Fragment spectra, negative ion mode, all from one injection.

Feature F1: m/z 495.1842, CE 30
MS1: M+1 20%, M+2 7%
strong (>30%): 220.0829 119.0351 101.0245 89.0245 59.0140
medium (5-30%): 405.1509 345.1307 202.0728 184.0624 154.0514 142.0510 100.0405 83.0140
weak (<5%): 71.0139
Ion formula C19H31N2O13-; adduct and structure open. tR 1.4 min.
Peak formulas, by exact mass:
405.1509: C16H25N2O10-
345.1307: C14H21N2O8-
220.0829: C8H14NO6-
202.0728: C8H12NO5-
184.0624: C8H10NO4-
154.0514: C7H8NO3-
142.0510: C6H8NO3-
119.0351: C4H7O4-
101.0245: C4H5O3-
100.0405: C4H6NO2-
89.0245: C3H5O3-
83.0140: C4H3O2-
71.0139: C3H3O2-
59.0140: C2H3O2-

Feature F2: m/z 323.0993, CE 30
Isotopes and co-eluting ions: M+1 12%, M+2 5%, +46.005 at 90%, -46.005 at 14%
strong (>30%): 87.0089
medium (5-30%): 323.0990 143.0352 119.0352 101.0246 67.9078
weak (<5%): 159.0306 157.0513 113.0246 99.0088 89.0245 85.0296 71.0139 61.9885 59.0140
Ion formula C12H19O10-; adduct and structure open. tR 1.3 min.
Peak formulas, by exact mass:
323.0990: C12H19O10- precursor
157.0513: C7H9O4-
143.0352: C6H7O4-
119.0352: C4H7O4-
113.0246: C5H5O3-
101.0246: C4H5O3-
99.0088: C4H3O3-
89.0245: C3H5O3-
87.0089: C3H3O3-
59.0140: C2H3O2-

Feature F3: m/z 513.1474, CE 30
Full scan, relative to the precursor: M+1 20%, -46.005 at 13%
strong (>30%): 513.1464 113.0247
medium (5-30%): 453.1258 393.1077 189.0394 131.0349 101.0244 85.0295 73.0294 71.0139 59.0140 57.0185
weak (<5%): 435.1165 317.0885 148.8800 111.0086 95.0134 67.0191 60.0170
Ion formula C19H29O16-; adduct and structure open. tR 1.3 min.
Peak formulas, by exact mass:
513.1464: C19H29O16- precursor
453.1258: C17H25O14-
435.1165: C17H23O13-
317.0885: C13H17O9-
189.0394: C7H9O6-
131.0349: C5H7O4-
113.0247: C5H5O3-
111.0086: C5H3O3-
101.0244: C4H5O3-
95.0134: C5H3O2-
85.0295: C4H5O2-
73.0294: C3H5O2-
71.0139: C3H3O2-
67.0191: C4H3O-
59.0140: C2H3O2-

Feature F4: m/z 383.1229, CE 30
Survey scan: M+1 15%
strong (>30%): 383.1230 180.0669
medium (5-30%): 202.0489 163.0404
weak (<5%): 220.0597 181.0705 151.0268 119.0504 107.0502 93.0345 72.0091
Ion formula C18H20N2NaO6-; adduct and structure open. Another ion of the same compound would help confirm this. tR 1.4 min.
Peak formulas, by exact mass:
383.1230: C18H20N2NaO6- precursor
202.0489: C9H9NNaO3-
180.0669: C9H10NO3-
163.0404: C9H7O3-
107.0502: C7H7O-

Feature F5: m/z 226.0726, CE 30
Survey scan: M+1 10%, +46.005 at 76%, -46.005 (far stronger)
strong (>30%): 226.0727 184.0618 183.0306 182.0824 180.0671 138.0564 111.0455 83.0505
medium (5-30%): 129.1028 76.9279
Tentative composition C10H12NO5-. tR 1.4 min.
Peak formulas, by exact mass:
226.0727: C10H12NO5- precursor
184.0618: C8H10NO4-
183.0306: C8H7O5-
182.0824: C9H12NO3-
180.0671: C9H10NO3-
138.0564: C7H8NO2-
111.0455: C6H7O2-
83.0505: C5H7O-

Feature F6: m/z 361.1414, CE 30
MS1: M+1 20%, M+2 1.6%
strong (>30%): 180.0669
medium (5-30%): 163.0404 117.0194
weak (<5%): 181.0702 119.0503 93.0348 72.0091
Ion formula C18H21N2O6-; adduct and structure open. Class: Carboxylic acids and derivatives. tR 1.4 min.
Peak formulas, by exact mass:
180.0669: C9H10NO3-
163.0404: C9H7O3-
119.0503: C8H7O-
117.0194: C4H5O4-

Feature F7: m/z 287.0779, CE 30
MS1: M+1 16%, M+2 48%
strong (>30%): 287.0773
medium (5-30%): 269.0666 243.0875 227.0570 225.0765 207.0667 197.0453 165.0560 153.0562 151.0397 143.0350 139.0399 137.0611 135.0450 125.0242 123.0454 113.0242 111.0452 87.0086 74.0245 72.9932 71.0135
Ion formula C12H15O8-; adduct and structure open. tR 1.3 min.
Peak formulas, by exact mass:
287.0773: C12H15O8- precursor
269.0666: C12H13O7-
243.0875: C11H15O6-
227.0570: C10H11O6-
225.0765: C11H13O5-
207.0667: C11H11O4-
197.0453: C9H9O5-
165.0560: C9H9O3-
153.0562: C8H9O3-
151.0397: C8H7O3-
143.0350: C6H7O4-
139.0399: C7H7O3-
137.0611: C8H9O2-
135.0450: C8H7O2-
125.0242: C6H5O3-
123.0454: C7H7O2-
113.0242: C5H5O3-
111.0452: C6H7O2-
87.0086: C3H3O3-
72.9932: C2HO3-
71.0135: C3H3O2-

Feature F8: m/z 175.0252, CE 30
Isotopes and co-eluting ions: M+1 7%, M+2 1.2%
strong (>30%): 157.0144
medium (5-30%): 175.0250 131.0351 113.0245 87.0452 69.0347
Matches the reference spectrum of Tricarballylic acid. Formula C6H8O6, ion [M-H]-, structure O=C(O)CC(CC(=O)O)C(=O)O. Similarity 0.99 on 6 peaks. tR 1.4 min.
Peak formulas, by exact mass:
175.0250: C6H7O6- precursor
157.0144: C6H5O5-
131.0351: C5H7O4-
113.0245: C5H5O3-
87.0452: C4H7O2-
69.0347: C4H5O-

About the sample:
Acquired on: Thermo Scientific Q Exactive Plus
